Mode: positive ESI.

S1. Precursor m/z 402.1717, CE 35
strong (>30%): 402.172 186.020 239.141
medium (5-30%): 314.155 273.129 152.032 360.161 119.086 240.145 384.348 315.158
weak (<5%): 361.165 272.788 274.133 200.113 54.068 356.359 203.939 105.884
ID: C20H29NNaO4S+; most likely C20H29NO4S as [M+Na]+. No structure assigned. It comes off at 8.0 min.
Annotated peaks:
- 402.172: precursor
- 360.161: C18H27NNaO3S+ loss of C2H2O
- 314.155: C17H25NNaOS+ loss of C3H4O3
- 273.129: C15H22NaOS+ loss of C5H7NO3
- 239.141: C15H20NaO+ loss of C5H9NO3S
- 152.032: C5H7NNaO3+
- 119.086: C9H11+

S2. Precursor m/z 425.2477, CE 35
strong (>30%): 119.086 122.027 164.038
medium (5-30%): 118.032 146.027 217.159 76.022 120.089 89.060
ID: Ion C22H37N2O4S+; neutral C22H36N2O4S, RDBE 6; structure open. It comes off at 8.0 min.
Annotated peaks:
- 217.159: C15H21O+
- 164.038: C5H10NO3S+
- 146.027: C5H8NO2S+
- 122.027: C3H8NO2S+
- 119.086: C9H11+
- 118.032: C4H8NOS+
- 76.022: C2H6NS+

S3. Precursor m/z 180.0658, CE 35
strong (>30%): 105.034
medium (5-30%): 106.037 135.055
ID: Composition C9H10NO3+; not identified further. It comes off at 8.1 min.
Annotated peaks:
- 105.034: C7H5O+ loss of C2H5NO2

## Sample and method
MS platform: Thermo Orbitrap Exploris 480
Study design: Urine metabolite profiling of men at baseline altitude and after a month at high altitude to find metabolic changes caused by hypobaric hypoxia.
Run details: run type: pooled QC; sample source: Solvent Mixture; chromatography: Reversed phase; ACQUITY UPLC HSS C18 (100 x 2.1mm,1.8um); material: Urine
Study: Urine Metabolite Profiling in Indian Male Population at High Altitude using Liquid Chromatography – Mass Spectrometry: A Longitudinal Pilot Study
